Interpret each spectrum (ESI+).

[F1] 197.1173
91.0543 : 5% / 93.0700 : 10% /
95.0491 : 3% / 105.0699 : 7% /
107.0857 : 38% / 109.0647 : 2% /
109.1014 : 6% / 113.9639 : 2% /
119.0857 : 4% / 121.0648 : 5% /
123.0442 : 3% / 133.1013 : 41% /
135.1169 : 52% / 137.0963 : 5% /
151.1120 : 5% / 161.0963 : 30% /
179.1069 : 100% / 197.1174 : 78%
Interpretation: Neutral formula C11H16O3 ([M+H]+); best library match Loliolide, SMILES CC1(C)CC(O)CC2(C)OC(=O)C=C12. Class: Organoheterocyclic compounds / Benzofurans. Retention 4.6 min.
Peak assignments: 91.0543 = C7H7+ | 93.0700 = C7H9+ | 95.0491 = C6H7O+ | 105.0699 = C8H9+ (C3H8O3 lost) | 107.0857 = C8H11+ (C3H6O3 lost) | 109.0647 = C7H9O+ (C4H8O2 lost) | 109.1014 = C8H13+ (C3H4O3 lost) | 119.0857 = C9H11+ (C2H6O3 lost) | 121.0648 = C8H9O+ (C3H8O2 lost) | 123.0442 = C7H7O2+ (C4H10O lost) | 133.1013 = C10H13+ (CH2O2 + H2O lost) | 135.1169 = C10H15+ (CH2O3 lost) | 137.0963 = C9H13O+ (C2H4O2 lost) | 151.1120 = C10H15O+ (CH2O2 lost) | 161.0963 = C11H13O+ (2 H2O lost) | 179.1069 = C11H15O2+ (H2O lost) | 197.1174 = C11H17O3+ precursor

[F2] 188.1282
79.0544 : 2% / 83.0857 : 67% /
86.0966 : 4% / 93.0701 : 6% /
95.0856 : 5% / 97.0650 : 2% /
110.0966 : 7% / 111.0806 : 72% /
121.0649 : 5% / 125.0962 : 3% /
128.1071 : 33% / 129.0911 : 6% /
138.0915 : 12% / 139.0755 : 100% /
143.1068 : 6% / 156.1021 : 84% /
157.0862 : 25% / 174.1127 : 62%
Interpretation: Likely formula C9H17NO3 ([M+H]+, ion C9H18NO3+). (p = 0.93). Retention 4.6 min.
Chance of each structure for C9H17NO3 [M+H]+: methyl 8-amino-8-oxooctanoate, COC(=O)CCCCCCC(N)=O 33% | 9-amino-9-oxononanoic acid, NC(=O)CCCCCCCC(=O)O 4% | other 63%
Peak assignments: 83.0857 = C6H11+ | 93.0701 = C7H9+ (C2H9NO3 lost) | 95.0856 = C7H11+ (C2H7NO3 lost) | 110.0966 = C7H12N+ (C2H6O3 lost) | 111.0806 = C7H11O+ (C2H7NO2 lost) | 121.0649 = C8H9O+ (CH9NO2 lost) | 128.1071 = C7H14NO+ (C2H4O2 lost) | 129.0911 = C7H13O2+ (C2H5NO lost) | 138.0915 = C8H12NO+ (CH6O2 lost) | 139.0755 = C8H11O2+ (CH7NO lost) | 143.1068 = C8H15O2+ (CH3NO lost) | 156.1021 = C8H14NO2+ (CH4O lost) | 157.0862 = C8H13O3+ (CH5N lost) | 174.1127 = C8H16NO3+ (CH2 lost)

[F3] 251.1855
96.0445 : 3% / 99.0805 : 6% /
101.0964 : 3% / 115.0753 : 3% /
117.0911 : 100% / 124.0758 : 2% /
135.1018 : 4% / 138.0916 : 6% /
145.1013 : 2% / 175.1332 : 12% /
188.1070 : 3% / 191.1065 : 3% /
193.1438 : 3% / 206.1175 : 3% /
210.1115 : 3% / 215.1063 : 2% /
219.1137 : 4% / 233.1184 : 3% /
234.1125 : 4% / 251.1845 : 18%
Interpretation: Likely formula C12H26O5 ([M+H]+, ion C12H27O5+). (p = 0.96). Retention 4.6 min.
Chance of each structure for C12H26O5 [M+H]+: CC(O)COCC(C)OC(C)COCC(C)O 29% | Tetrapropylene glycol, CC(O)COC(C)COC(C)COC(C)CO 18% | CC(O)COC(C)COCC(C)OCC(C)O 17% | 1-[2-[2-(2-hydroxypropoxy)propoxy]propoxy]propan-2-ol, CC(O)COCC(C)OCC(C)OCC(C)O 9% | 3-[3-[3-(3-hydroxypropoxy)propoxy]propoxy]propan-1-ol, OCCCOCCCOCCCOCCCO 9% | other 18%
Peak assignments: 99.0805 = C6H11O+ | 117.0911 = C6H13O2+ | 135.1018 = C6H15O3+ | 175.1332 = C9H19O3+ (C3H8O2 lost) | 251.1845 = C12H27O5+ precursor

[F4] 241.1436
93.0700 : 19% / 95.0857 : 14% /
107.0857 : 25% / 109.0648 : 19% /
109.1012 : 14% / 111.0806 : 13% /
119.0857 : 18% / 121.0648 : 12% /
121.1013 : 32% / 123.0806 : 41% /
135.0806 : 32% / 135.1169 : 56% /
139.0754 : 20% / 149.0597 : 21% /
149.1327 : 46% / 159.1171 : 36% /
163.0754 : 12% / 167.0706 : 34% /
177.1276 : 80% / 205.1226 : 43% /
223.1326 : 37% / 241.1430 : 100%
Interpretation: Likely formula C13H20O4 ([M+H]+, ion C13H21O4+). (p = 0.98). Retention 4.6 min.
Peak assignments: 93.0700 = C7H9+ | 95.0857 = C7H11+ | 107.0857 = C8H11+ | 109.0648 = C7H9O+ | 109.1012 = C8H13+ | 111.0806 = C7H11O+ | 119.0857 = C9H11+ | 121.0648 = C8H9O+ | 121.1013 = C9H13+ | 123.0806 = C8H11O+ | 135.0806 = C9H11O+ | 135.1169 = C10H15+ | 139.0754 = C8H11O2+ | 149.1327 = C11H17+ (C2H4O4 lost) | 159.1171 = C12H15+ (CH6O4 lost) | 163.0754 = C10H11O2+ (C3H10O2 lost) | 167.0706 = C9H11O3+ (C4H10O lost) | 177.1276 = C12H17O+ (CH2O2 + H2O lost) | 205.1226 = C13H17O2+ (2 H2O lost) | 223.1326 = C13H19O3+ (H2O lost) | 241.1430 = C13H21O4+ precursor

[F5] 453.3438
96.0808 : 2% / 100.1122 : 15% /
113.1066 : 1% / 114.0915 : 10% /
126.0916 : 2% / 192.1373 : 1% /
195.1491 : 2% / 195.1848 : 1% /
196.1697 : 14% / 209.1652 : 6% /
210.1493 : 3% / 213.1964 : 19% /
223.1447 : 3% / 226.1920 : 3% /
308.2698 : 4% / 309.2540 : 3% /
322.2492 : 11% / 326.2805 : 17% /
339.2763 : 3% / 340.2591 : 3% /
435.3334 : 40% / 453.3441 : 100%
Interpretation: Ion formula C24H45N4O4+; adduct and structure open. Class: Lactams. (p = 1.00). Retention 4.6 min.
Peak assignments: 96.0808 = C6H10N+ | 100.1122 = C6H14N+ | 114.0915 = C6H12NO+ | 126.0916 = C7H12NO+ | 196.1697 = C12H22NO+ | 209.1652 = C12H21N2O+ | 210.1493 = C12H20NO2+ | 213.1964 = C12H25N2O+ | 223.1447 = C12H19N2O2+ | 226.1920 = C12H24N3O+ | 308.2698 = C18H34N3O+ | 309.2540 = C18H33N2O2+ | 322.2492 = C18H32N3O2+ | 326.2805 = C18H36N3O2+ | 339.2763 = C18H35N4O2+ | 340.2591 = C18H34N3O3+ | 435.3334 = C24H43N4O3+ (H2O lost) | 453.3441 = C24H45N4O4+ precursor

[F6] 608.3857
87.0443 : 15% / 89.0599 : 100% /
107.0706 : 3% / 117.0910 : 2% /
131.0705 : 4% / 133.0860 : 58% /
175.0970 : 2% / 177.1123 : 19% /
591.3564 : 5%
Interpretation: Level 3: C26H54O14 | [M+NH4]+ | HO-PEG13-OH or isomer | OCCOCCOCCOCCOCCOCCOCCOCCOCCOCCOCCOCCOCCO. Retention 4.6 min.
Peak assignments: 87.0443 = C4H7O2+ | 89.0599 = C4H9O2+ | 117.0910 = C6H13O2+ | 133.0860 = C6H13O3+ | 177.1123 = C8H17O4+

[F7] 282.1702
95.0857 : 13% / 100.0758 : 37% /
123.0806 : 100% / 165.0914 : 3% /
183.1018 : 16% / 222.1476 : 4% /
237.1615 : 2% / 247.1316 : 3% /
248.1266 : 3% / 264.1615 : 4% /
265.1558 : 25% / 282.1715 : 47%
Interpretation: Ion formula C15H24NO4+; adduct and structure open. (p = 1.00). Retention 4.6 min.
Peak assignments: 95.0857 = C7H11+ | 100.0758 = C5H10NO+ | 123.0806 = C8H11O+ | 183.1018 = C10H15O3+ (C5H9NO lost) | 282.1715 = C15H24NO4+ precursor

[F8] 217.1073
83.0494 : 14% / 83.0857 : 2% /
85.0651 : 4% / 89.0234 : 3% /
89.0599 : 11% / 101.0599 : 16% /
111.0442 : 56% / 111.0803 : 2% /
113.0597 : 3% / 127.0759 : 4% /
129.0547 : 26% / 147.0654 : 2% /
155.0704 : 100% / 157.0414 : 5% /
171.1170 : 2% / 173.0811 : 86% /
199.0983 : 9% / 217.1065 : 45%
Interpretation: Ion formula C10H17O5+; adduct and structure open. (p = 0.99). Retention 4.7 min.
Peak assignments: 83.0494 = C5H7O+ | 89.0599 = C4H9O2+ | 101.0599 = C5H9O2+ | 111.0442 = C6H7O2+ | 129.0547 = C6H9O3+ (C4H8O2 lost) | 155.0704 = C8H11O3+ (C2H6O2 lost) | 173.0811 = C8H13O4+ (C2H4O lost) | 217.1065 = C10H17O5+ precursor

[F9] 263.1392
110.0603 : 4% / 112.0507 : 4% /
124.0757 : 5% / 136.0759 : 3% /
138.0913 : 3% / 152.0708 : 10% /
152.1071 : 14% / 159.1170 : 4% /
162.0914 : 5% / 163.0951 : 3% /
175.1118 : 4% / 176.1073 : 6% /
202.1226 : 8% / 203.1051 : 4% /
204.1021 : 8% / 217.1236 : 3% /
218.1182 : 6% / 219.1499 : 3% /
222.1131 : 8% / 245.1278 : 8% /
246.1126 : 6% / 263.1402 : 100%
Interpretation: Ion formula C14H19N2O3+; adduct and structure open. (p = 0.98). Retention 4.7 min.
Peak assignments: 110.0603 = C6H8NO+ | 124.0757 = C7H10NO+ | 136.0759 = C8H10NO+ | 138.0913 = C8H12NO+ | 152.0708 = C8H10NO2+ | 152.1071 = C9H14NO+ | 159.1170 = C12H15+ | 162.0914 = C10H12NO+ | 175.1118 = C12H15O+ (C2H4N2O2 lost) | 176.1073 = C11H14NO+ (C3H5NO2 lost) | 202.1226 = C13H16NO+ (CH3NO2 lost) | 204.1021 = C12H14NO2+ (C2H5NO lost) | 218.1182 = C13H16NO2+ (CH3NO lost) | 219.1499 = C13H19N2O+ (CO2 lost) | 222.1131 = C12H16NO3+ (C2H3N lost) | 245.1278 = C14H17N2O2+ (H2O lost) | 246.1126 = C14H16NO3+ (NH3 lost) | 263.1402 = C14H19N2O3+ precursor

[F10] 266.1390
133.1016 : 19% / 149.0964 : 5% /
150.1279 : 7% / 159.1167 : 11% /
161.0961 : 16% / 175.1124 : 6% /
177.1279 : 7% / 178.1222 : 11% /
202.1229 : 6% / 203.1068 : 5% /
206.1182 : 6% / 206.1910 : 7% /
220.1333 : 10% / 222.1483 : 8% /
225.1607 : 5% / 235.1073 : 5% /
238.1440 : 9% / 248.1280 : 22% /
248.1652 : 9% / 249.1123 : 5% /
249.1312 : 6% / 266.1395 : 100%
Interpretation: Ion formula C14H20NO4+; adduct and structure open. (p = 0.99). Retention 4.7 min.
Peak assignments: 133.1016 = C10H13+ | 149.0964 = C10H13O+ | 150.1279 = C10H16N+ | 159.1167 = C12H15+ | 161.0961 = C11H13O+ | 175.1124 = C12H15O+ (C2H5NO3 lost) | 177.1279 = C12H17O+ (C2H3NO3 lost) | 178.1222 = C11H16NO+ (C3H4O3 lost) | 202.1229 = C13H16NO+ (CH2O2 + H2O lost) | 203.1068 = C13H15O2+ (CH5NO2 lost) | 206.1182 = C12H16NO2+ (C2H4O2 lost) | 220.1333 = C13H18NO2+ (CH2O2 lost) | 222.1483 = C13H20NO2+ (CO2 lost) | 238.1440 = C13H20NO3+ (CO lost) | 248.1280 = C14H18NO3+ (H2O lost) | 249.1123 = C14H17O4+ (NH3 lost) | 266.1395 = C14H20NO4+ precursor

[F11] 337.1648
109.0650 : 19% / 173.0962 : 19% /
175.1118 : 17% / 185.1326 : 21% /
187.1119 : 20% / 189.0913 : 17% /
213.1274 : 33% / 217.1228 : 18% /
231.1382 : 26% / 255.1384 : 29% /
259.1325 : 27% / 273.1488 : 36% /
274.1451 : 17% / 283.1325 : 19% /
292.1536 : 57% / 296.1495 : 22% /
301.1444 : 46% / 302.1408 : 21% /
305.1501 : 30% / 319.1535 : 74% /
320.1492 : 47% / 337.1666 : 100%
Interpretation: Likely formula C18H24O6 ([M+H]+, ion C18H25O6+). (p = 0.91). Retention 4.7 min.
Peak assignments: 109.0650 = C7H9O+ | 173.0962 = C12H13O+ | 175.1118 = C12H15O+ | 185.1326 = C14H17+ | 187.1119 = C13H15O+ | 189.0913 = C12H13O2+ | 213.1274 = C15H17O+ | 217.1228 = C14H17O2+ | 231.1382 = C15H19O2+ | 255.1384 = C17H19O2+ (CH6O4 lost) | 259.1325 = C16H19O3+ (C2H6O3 lost) | 273.1488 = C17H21O3+ (CH2O2 + H2O lost) | 283.1325 = C18H19O3+ (3 H2O lost) | 301.1444 = C18H21O4+ (2 H2O lost) | 319.1535 = C18H23O5+ (H2O lost) | 337.1666 = C18H25O6+ precursor

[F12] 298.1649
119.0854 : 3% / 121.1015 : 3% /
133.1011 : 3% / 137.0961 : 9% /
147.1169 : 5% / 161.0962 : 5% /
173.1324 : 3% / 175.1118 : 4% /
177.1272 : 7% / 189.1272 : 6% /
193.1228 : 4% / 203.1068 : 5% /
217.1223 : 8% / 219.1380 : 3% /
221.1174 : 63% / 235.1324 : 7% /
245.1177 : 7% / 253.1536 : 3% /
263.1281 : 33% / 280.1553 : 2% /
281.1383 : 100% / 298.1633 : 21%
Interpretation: Ion formula C15H24NO5+; adduct and structure open. (p = 1.00). Retention 4.7 min.
Peak assignments: 137.0961 = C9H13O+ | 147.1169 = C11H15+ | 161.0962 = C11H13O+ | 177.1272 = C12H17O+ | 189.1272 = C13H17O+ | 203.1068 = C13H15O2+ (C2H9NO3 lost) | 217.1223 = C14H17O2+ (CH7NO3 lost) | 221.1174 = C13H17O3+ (C2H7NO2 lost) | 235.1324 = C14H19O3+ (CH5NO2 lost) | 245.1177 = C15H17O3+ (2 H2O + NH3 lost) | 263.1281 = C15H19O4+ (H2O + NH3 lost) | 281.1383 = C15H21O5+ (NH3 lost) | 298.1633 = C15H24NO5+ precursor

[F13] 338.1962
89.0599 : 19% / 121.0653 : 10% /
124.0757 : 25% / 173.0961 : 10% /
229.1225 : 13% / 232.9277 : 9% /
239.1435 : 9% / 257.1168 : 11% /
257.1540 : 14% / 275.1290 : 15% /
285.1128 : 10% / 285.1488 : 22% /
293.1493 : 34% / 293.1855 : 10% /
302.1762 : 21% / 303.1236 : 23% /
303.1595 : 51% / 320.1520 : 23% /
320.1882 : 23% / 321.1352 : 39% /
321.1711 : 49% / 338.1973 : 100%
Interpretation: Ion formula C18H28NO5+; adduct and structure open. (p = 0.97). Retention 4.7 min.
Peak assignments: 121.0653 = C8H9O+ | 124.0757 = C7H10NO+ | 173.0961 = C12H13O+ | 229.1225 = C15H17O2+ | 239.1435 = C17H19O+ (CH9NO4 lost) | 257.1168 = C16H17O3+ (C2H11NO2 lost) | 257.1540 = C17H21O2+ (CH7NO3 lost) | 275.1290 = C16H19O4+ (C2H9NO lost) | 285.1488 = C18H21O3+ (2 H2O + NH3 lost) | 302.1762 = C18H24NO3+ (2 H2O lost) | 303.1595 = C18H23O4+ (H2O + NH3 lost) | 321.1711 = C18H25O5+ (NH3 lost) | 338.1973 = C18H28NO5+ precursor

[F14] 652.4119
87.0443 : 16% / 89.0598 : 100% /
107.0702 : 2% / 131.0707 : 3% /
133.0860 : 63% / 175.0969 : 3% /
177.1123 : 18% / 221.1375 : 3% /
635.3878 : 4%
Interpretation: Formula C28H58O15, ion [M+NH4]+. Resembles HO-PEG14-OH (OCCOCCOCCOCCOCCOCCOCCOCCOCCOCCOCCOCCOCCOCCO) but not peak for peak; possibly an isomer. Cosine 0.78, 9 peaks. Retention 4.8 min.
Peak assignments: 87.0443 = C4H7O2+ | 89.0598 = C4H9O2+ | 131.0707 = C6H11O3+ | 133.0860 = C6H13O3+ | 175.0969 = C8H15O4+ | 177.1123 = C8H17O4+ | 635.3878 = C28H59O15+ (NH3 lost)

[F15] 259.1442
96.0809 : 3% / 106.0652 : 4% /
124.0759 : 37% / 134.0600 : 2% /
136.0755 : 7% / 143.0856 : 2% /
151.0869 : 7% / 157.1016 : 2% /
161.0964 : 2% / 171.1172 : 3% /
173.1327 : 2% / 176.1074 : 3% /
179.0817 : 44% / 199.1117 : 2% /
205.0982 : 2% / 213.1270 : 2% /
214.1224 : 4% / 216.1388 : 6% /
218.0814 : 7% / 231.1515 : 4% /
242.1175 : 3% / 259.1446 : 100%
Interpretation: Ion formula C15H19N2O2+; adduct and structure open. (p = 0.99). Retention 4.8 min.
Peak assignments: 96.0809 = C6H10N+ | 106.0652 = C7H8N+ | 124.0759 = C7H10NO+ | 134.0600 = C8H8NO+ | 136.0755 = C8H10NO+ | 151.0869 = C8H11N2O+ | 157.1016 = C12H13+ | 171.1172 = C13H15+ (C2H4N2O2 lost) | 173.1327 = C13H17+ (C2H2N2O2 lost) | 176.1074 = C11H14NO+ (C4H5NO lost) | 179.0817 = C9H11N2O2+ (C6H8 lost) | 199.1117 = C14H15O+ (CH4N2O lost) | 214.1224 = C14H16NO+ (CH3NO lost) | 216.1388 = C14H18NO+ (HNCO lost) | 242.1175 = C15H16NO2+ (NH3 lost) | 259.1446 = C15H19N2O2+ precursor

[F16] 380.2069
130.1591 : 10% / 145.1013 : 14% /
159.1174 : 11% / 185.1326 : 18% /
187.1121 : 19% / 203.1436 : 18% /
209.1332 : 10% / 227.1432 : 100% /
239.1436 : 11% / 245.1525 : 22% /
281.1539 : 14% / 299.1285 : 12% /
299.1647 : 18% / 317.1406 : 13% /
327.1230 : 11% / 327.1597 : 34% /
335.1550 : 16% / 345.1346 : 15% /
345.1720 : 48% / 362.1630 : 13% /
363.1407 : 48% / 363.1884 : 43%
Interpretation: Likely formula C20H26O6 ([M+NH4]+, ion C20H30NO6+). (p = 0.98). Retention 4.8 min.
Peak assignments: 145.1013 = C11H13+ | 159.1174 = C12H15+ | 185.1326 = C14H17+ | 187.1121 = C13H15O+ | 203.1436 = C14H19O+ | 227.1432 = C16H19O+ | 239.1436 = C17H19O+ | 281.1539 = C19H21O2+ (CH9NO4 lost) | 299.1285 = C18H19O4+ (C2H11NO2 lost) | 299.1647 = C19H23O3+ (CH7NO3 lost) | 327.1597 = C20H23O4+ (2 H2O + NH3 lost)

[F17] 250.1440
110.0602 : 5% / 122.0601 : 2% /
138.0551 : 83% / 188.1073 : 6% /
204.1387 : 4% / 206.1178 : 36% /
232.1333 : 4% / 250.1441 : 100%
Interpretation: Ion formula C14H20NO3+; adduct and structure open. (p = 0.99). Retention 4.8 min.
Peak assignments: 110.0602 = C6H8NO+ | 138.0551 = C7H8NO2+ | 188.1073 = C12H14NO+ (C2H6O2 lost) | 204.1387 = C13H18NO+ (CH2O2 lost) | 206.1178 = C12H16NO2+ (C2H4O lost) | 232.1333 = C14H18NO2+ (H2O lost) | 250.1441 = C14H20NO3+ precursor

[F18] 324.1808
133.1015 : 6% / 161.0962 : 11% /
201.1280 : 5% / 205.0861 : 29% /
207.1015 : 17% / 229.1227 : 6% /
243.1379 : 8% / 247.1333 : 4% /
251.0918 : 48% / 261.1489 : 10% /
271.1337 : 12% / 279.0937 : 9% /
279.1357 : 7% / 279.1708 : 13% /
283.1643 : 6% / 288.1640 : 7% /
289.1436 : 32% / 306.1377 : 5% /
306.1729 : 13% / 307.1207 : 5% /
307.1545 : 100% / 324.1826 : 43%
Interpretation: Ion formula C17H26NO5+; adduct and structure open. (p = 1.00). Retention 4.9 min.
Peak assignments: 133.1015 = C10H13+ | 161.0962 = C11H13O+ | 201.1280 = C14H17O+ | 205.0861 = C12H13O3+ | 207.1015 = C12H15O3+ | 229.1227 = C15H17O2+ (C2H9NO3 lost) | 243.1379 = C16H19O2+ (CH7NO3 lost) | 247.1333 = C15H19O3+ (C2H7NO2 lost) | 251.0918 = C13H15O5+ (C4H11N lost) | 261.1489 = C16H21O3+ (CH5NO2 lost) | 271.1337 = C17H19O3+ (2 H2O + NH3 lost) | 289.1436 = C17H21O4+ (H2O + NH3 lost) | 307.1545 = C17H23O5+ (NH3 lost) | 324.1826 = C17H26NO5+ precursor

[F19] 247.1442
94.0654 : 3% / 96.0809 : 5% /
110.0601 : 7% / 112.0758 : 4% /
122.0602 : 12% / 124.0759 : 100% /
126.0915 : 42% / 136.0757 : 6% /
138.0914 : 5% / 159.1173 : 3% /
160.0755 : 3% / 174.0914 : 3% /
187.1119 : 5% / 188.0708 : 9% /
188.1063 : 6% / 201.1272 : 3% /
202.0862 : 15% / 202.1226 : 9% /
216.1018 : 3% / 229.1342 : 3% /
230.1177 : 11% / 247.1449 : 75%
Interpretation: Ion formula C14H19N2O2+; adduct and structure open. (p = 0.98). Retention 4.9 min.
Peak assignments: 96.0809 = C6H10N+ | 110.0601 = C6H8NO+ | 112.0758 = C6H10NO+ | 122.0602 = C7H8NO+ | 124.0759 = C7H10NO+ | 126.0915 = C7H12NO+ | 136.0757 = C8H10NO+ | 138.0914 = C8H12NO+ | 187.1119 = C13H15O+ (CH4N2O lost) | 188.0708 = C11H10NO2+ (C3H9N lost) | 188.1063 = C12H14NO+ (C2H5NO lost) | 202.0862 = C12H12NO2+ (C2H7N lost) | 202.1226 = C13H16NO+ (CH3NO lost) | 230.1177 = C14H16NO2+ (NH3 lost) | 247.1449 = C14H19N2O2+ precursor

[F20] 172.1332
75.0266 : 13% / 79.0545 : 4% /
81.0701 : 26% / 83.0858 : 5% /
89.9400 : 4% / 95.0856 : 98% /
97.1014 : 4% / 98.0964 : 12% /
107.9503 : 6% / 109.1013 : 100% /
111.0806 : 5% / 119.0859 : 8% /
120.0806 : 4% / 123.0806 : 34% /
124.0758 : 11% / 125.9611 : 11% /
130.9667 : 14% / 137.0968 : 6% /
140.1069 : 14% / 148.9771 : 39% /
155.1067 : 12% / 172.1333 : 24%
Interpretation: Ion formula C9H18NO2+; adduct and structure open. (p = 0.97). Retention 4.9 min.
Peak assignments: 81.0701 = C6H9+ (C3H9NO2 lost) | 83.0858 = C6H11+ (C3H7NO2 lost) | 95.0856 = C7H11+ (C2H7NO2 lost) | 97.1014 = C7H13+ (C2H5NO2 lost) | 98.0964 = C6H12N+ (C3H6O2 lost) | 109.1013 = C8H13+ (CH5NO2 lost) | 111.0806 = C7H11O+ (C2H7NO lost) | 119.0859 = C9H11+ (2 H2O + NH3 lost) | 123.0806 = C8H11O+ (CH7NO lost) | 124.0758 = C7H10NO+ (C2H8O lost) | 137.0968 = C9H13O+ (H2O + NH3 lost) | 140.1069 = C8H14NO+ (CH4O lost) | 155.1067 = C9H15O2+ (NH3 lost) | 172.1333 = C9H18NO2+ precursor

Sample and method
Source given for the study: environmental samples
Acquired on: Q Exactive
Sample: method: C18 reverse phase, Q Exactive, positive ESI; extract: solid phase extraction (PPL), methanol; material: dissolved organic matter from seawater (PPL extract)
Title: Lab ETNP 2017 and 2018
Tags: DOM, marine metabolomes
Repository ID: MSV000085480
